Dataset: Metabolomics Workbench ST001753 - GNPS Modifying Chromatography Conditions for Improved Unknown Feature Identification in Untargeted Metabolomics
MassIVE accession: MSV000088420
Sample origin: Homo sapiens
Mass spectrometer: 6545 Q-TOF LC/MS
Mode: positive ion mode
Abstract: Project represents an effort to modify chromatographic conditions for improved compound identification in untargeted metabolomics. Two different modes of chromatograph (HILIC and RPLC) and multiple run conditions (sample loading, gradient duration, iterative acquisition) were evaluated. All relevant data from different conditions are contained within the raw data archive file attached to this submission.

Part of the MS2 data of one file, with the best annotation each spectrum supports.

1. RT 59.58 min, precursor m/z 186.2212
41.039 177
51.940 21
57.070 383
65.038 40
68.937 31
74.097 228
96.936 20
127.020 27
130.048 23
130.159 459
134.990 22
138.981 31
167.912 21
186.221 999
The ion is C12H28N+. Class: Organonitrogen compounds. Confidence 1.00.
Peak assignments: 186.221 C12H28N+ (precursor); 130.159 C8H20N+ (C4H8 lost); 74.097 C4H12N+; 57.070 C4H9+; 41.039 C3H5+

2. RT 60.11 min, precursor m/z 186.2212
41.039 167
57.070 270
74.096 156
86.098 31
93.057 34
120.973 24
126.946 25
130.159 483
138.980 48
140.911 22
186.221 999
The ion is C12H28N+. Confidence 1.00.
Peak assignments: 186.221 C12H28N+ (precursor); 130.159 C8H20N+ (C4H8 lost); 74.096 C4H12N+; 57.070 C4H9+; 41.039 C3H5+

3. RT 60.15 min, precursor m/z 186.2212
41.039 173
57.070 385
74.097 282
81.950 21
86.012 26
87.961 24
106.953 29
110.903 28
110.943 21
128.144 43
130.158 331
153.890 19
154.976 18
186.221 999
The ion is C12H28N+. Class: Organonitrogen compounds. Confidence 1.00.
Peak assignments: 186.221 C12H28N+ (precursor); 130.158 C8H20N+ (C4H8 lost); 128.144 C8H18N+ (C4H10 lost); 74.097 C4H12N+; 57.070 C4H9+; 41.039 C3H5+

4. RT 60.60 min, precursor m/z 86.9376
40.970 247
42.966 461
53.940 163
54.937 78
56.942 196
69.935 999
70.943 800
Unknown.

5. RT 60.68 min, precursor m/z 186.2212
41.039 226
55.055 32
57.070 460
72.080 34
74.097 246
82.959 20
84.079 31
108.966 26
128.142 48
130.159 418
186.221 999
The ion is C12H28N+. Class: Organonitrogen compounds. Confidence 1.00.
Peak assignments: 186.221 C12H28N+ (precursor); 130.159 C8H20N+ (C4H8 lost); 74.097 C4H12N+; 72.080 C4H10N+; 57.070 C4H9+; 41.039 C3H5+

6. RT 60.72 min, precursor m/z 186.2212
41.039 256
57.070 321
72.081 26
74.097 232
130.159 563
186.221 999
The ion is C12H28N+. Class: Organonitrogen compounds. Confidence 1.00.
Peak assignments: 186.221 C12H28N+ (precursor); 130.159 C8H20N+ (C4H8 lost); 74.097 C4H12N+; 72.081 C4H10N+; 57.070 C4H9+; 41.039 C3H5+

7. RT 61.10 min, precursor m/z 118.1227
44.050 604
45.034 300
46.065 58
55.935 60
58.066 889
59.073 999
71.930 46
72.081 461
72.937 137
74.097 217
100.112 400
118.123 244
The ion is C6H16NO+. Class: Organonitrogen compounds. Confidence 1.00.
Peak assignments: 118.123 C6H16NO+ (precursor); 100.112 C6H14N+ (H2O lost); 74.097 C4H12N+ (C2H4O lost); 72.081 C4H10N+ (C2H6O lost); 58.066 C3H8N+ (C3H8O lost); 46.065 C2H8N+ (C4H8O lost); 45.034 C2H5O+ (C4H11N lost); 44.050 C2H6N+ (C4H10O lost)

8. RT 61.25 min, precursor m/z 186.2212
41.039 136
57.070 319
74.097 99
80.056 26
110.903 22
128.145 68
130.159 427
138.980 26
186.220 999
The ion is C12H28N+. Confidence 1.00.
Peak assignments: 186.220 C12H28N+ (precursor); 130.159 C8H20N+ (C4H8 lost); 74.097 C4H12N+; 57.070 C4H9+; 41.039 C3H5+

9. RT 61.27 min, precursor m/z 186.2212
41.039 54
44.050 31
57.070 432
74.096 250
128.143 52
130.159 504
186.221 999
The ion is C12H28N+. Confidence 1.00.
Peak assignments: 186.221 C12H28N+ (precursor); 130.159 C8H20N+ (C4H8 lost); 128.143 C8H18N+ (C4H10 lost); 74.096 C4H12N+; 57.070 C4H9+; 44.050 C2H6N+; 41.039 C3H5+

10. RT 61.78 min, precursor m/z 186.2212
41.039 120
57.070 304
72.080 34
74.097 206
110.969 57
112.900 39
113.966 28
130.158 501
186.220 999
The ion is C12H28N+. Class: Organonitrogen compounds. Confidence 1.00.
Peak assignments: 186.220 C12H28N+ (precursor); 130.158 C8H20N+ (C4H8 lost); 74.097 C4H12N+; 72.080 C4H10N+; 57.070 C4H9+; 41.039 C3H5+

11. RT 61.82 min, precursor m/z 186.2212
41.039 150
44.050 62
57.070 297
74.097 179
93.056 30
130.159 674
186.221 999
The ion is C12H28N+. Class: Organonitrogen compounds. Confidence 1.00.
Peak assignments: 186.221 C12H28N+ (precursor); 130.159 C8H20N+ (C4H8 lost); 74.097 C4H12N+; 57.070 C4H9+; 44.050 C2H6N+; 41.039 C3H5+

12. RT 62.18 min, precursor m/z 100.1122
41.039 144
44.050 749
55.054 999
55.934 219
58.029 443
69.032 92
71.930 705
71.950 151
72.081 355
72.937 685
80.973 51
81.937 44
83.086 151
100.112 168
C6H14N+; most likely C6H13N as [M+H]+. No structure assigned. Confidence 0.97.
Peak assignments: 100.112 C6H14N+ (precursor); 83.086 C6H11+ (NH3 lost); 72.081 C4H10N+ (C2H4 lost); 55.054 C4H7+ (C2H7N lost); 44.050 C2H6N+ (C4H8 lost); 41.039 C3H5+ (C3H9N lost)
Chance of each structure for C6H13N [M+H]+: CC1CCCCN1: 0.23; 4-Methylpiperidine, CC1CCNCC1: 0.06; Hexamethyleneimine, C1CCCNCC1: 0.05; Cyclohexylamine, NC1CCCCC1: 0.05; not listed: 0.61

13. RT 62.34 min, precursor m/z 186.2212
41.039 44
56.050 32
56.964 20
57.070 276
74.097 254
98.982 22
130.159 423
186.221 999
The ion is C12H28N+. Class: Organonitrogen compounds. Confidence 1.00.
Peak assignments: 186.221 C12H28N+ (precursor); 130.159 C8H20N+ (C4H8 lost); 74.097 C4H12N+; 57.070 C4H9+; 41.039 C3H5+

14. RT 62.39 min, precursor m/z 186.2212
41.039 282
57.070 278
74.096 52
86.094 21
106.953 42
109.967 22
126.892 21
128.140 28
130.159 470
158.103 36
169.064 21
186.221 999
The ion is C12H28N+. Class: Organonitrogen compounds. Confidence 1.00.
Peak assignments: 186.221 C12H28N+ (precursor); 130.159 C8H20N+ (C4H8 lost); 74.096 C4H12N+; 57.070 C4H9+; 41.039 C3H5+

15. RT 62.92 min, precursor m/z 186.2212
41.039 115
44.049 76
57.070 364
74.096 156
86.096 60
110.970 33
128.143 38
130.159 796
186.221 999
The ion is C12H28N+. Class: Organonitrogen compounds. Confidence 1.00.
Peak assignments: 186.221 C12H28N+ (precursor); 130.159 C8H20N+ (C4H8 lost); 128.143 C8H18N+ (C4H10 lost); 86.096 C5H12N+; 74.096 C4H12N+; 57.070 C4H9+; 44.049 C2H6N+; 41.039 C3H5+

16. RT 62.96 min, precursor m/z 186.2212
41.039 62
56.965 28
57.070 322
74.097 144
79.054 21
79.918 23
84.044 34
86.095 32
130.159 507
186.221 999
The ion is C12H28N+. Confidence 1.00.
Peak assignments: 186.221 C12H28N+ (precursor); 130.159 C8H20N+ (C4H8 lost); 86.095 C5H12N+; 74.097 C4H12N+; 57.070 C4H9+; 41.039 C3H5+

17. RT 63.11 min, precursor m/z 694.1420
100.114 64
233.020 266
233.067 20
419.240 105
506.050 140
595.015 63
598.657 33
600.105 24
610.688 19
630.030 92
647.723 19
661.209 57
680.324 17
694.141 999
No confident match or formula.

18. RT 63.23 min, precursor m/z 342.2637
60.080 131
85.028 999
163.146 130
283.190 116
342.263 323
acylcarnitine; CAR 12:1; C19H35NO4; [M+H]+.
Peak assignments: 342.263 C19H36NO4+ (precursor); 283.190 C16H27O4+ (C3H9N lost); 85.028 C4H5O2+; 60.080 C3H10N+

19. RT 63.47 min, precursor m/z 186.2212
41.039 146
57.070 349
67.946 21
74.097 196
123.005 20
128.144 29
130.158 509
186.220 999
The ion is C12H28N+. Confidence 1.00.
Peak assignments: 186.220 C12H28N+ (precursor); 130.158 C8H20N+ (C4H8 lost); 74.097 C4H12N+; 57.070 C4H9+; 41.039 C3H5+

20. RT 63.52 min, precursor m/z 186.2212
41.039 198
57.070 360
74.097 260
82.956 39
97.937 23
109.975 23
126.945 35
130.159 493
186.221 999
The ion is C12H28N+. Class: Organonitrogen compounds. Confidence 1.00.
Peak assignments: 186.221 C12H28N+ (precursor); 130.159 C8H20N+ (C4H8 lost); 74.097 C4H12N+; 57.070 C4H9+; 41.039 C3H5+

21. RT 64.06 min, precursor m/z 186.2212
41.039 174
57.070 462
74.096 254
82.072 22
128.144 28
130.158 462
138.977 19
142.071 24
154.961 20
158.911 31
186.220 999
The ion is C12H28N+. Class: Organonitrogen compounds. Confidence 1.00.
Peak assignments: 186.220 C12H28N+ (precursor); 130.158 C8H20N+ (C4H8 lost); 128.144 C8H18N+ (C4H10 lost); 74.096 C4H12N+; 57.070 C4H9+; 41.039 C3H5+

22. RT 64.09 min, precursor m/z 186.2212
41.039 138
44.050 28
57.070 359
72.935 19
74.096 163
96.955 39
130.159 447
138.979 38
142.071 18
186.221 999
The ion is C12H28N+. Class: Organonitrogen compounds. Confidence 1.00.
Peak assignments: 186.221 C12H28N+ (precursor); 130.159 C8H20N+ (C4H8 lost); 74.096 C4H12N+; 57.070 C4H9+; 44.050 C2H6N+; 41.039 C3H5+

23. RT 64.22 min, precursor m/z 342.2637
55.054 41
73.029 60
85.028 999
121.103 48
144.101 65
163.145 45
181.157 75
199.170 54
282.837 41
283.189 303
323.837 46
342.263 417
Lipid: CAR 12:1 (C19H35NO4, [M+H]+).
Peak assignments: 342.263 C19H36NO4+ (precursor); 283.189 C16H27O4+ (C3H9N lost); 181.157 C12H21O+; 144.101 C7H14NO2+; 85.028 C4H5O2+; 73.029 C3H5O2+; 55.054 C4H7+

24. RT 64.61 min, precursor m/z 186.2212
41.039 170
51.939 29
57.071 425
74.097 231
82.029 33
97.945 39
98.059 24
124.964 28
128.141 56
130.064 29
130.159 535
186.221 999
The ion is C12H28N+. Class: Organonitrogen compounds. Confidence 1.00.
Peak assignments: 186.221 C12H28N+ (precursor); 130.159 C8H20N+ (C4H8 lost); 74.097 C4H12N+; 57.071 C4H9+; 41.039 C3H5+

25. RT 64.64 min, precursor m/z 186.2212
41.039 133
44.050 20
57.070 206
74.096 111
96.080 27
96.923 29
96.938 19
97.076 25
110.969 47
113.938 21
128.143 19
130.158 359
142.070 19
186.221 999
The ion is C12H28N+. Confidence 1.00.
Peak assignments: 186.221 C12H28N+ (precursor); 130.158 C8H20N+ (C4H8 lost); 128.143 C8H18N+ (C4H10 lost); 74.096 C4H12N+; 57.070 C4H9+; 44.050 C2H6N+; 41.039 C3H5+

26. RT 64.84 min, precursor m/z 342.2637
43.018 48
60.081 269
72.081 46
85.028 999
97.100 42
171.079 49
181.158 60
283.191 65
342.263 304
acylcarnitine; CAR 12:1; C19H35NO4; [M+H]+.
Peak assignments: 342.263 C19H36NO4+ (precursor); 283.191 C16H27O4+ (C3H9N lost); 181.158 C12H21O+; 171.079 C12H11O+; 85.028 C4H5O2+; 72.081 C4H10N+; 60.081 C3H10N+; 43.018 C2H3O+

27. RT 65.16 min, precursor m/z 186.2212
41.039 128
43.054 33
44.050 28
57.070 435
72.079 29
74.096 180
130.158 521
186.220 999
The ion is C12H28N+. Class: Organonitrogen compounds. Confidence 1.00.
Peak assignments: 186.220 C12H28N+ (precursor); 130.158 C8H20N+ (C4H8 lost); 74.096 C4H12N+; 57.070 C4H9+; 44.050 C2H6N+; 43.054 C3H7+; 41.039 C3H5+

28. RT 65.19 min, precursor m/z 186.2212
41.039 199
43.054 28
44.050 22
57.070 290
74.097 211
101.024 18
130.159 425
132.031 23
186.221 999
The ion is C12H28N+. Class: Organonitrogen compounds. Confidence 1.00.
Peak assignments: 186.221 C12H28N+ (precursor); 130.159 C8H20N+ (C4H8 lost); 74.097 C4H12N+; 57.070 C4H9+; 44.050 C2H6N+; 43.054 C3H7+; 41.039 C3H5+

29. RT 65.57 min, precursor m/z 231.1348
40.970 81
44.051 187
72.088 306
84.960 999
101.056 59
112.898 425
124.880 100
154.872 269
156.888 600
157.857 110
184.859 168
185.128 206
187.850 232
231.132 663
No confident match or formula.

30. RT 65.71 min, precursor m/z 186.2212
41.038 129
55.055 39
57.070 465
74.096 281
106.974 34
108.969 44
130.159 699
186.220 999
The ion is C12H28N+. Class: Organonitrogen compounds. Confidence 1.00.
Peak assignments: 186.220 C12H28N+ (precursor); 130.159 C8H20N+ (C4H8 lost); 74.096 C4H12N+; 57.070 C4H9+; 55.055 C4H7+; 41.038 C3H5+

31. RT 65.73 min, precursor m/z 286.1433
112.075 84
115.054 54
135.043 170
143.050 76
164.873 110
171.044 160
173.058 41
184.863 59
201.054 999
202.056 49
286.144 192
Level 2: Piperine | C17H19NO3 | [M+H]+ | c1cc2c(cc1C=CC=CC(=O)N1CCCCC1)OCO2. Belongs to Alkaloids and derivatives.
Peak assignments: 286.144 C17H20NO3+ (precursor); 201.054 C12H9O3+ (C5H11N lost); 171.044 C11H7O2+; 143.050 C10H7O+; 135.043 C8H7O2+; 115.054 C9H7+; 112.075 C6H10NO+

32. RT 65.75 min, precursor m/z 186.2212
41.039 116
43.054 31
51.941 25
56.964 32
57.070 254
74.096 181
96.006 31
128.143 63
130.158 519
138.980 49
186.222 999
The ion is C12H28N+. Class: Organonitrogen compounds. Confidence 1.00.
Peak assignments: 186.222 C12H28N+ (precursor); 130.158 C8H20N+ (C4H8 lost); 128.143 C8H18N+ (C4H10 lost); 74.096 C4H12N+; 57.070 C4H9+; 43.054 C3H7+; 41.039 C3H5+

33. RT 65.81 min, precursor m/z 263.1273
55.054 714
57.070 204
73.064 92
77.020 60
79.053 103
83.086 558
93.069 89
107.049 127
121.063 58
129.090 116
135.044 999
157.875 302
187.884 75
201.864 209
The ion is C15H19O4+. Confidence 1.00.
Peak assignments: 135.044 C8H7O2+; 129.090 C7H13O2+; 107.049 C7H7O+; 83.086 C6H11+; 73.064 C4H9O+; 57.070 C4H9+; 55.054 C4H7+
Chance of each structure for C15H20O5 [M+H-H2O]+: 3-(4-carboxy-4-methylpentoxy)-4-methylbenzoic acid, Cc1ccc(C(=O)O)cc1OCCCC(C)(C)C(=O)O: 0.30; not listed: 0.70
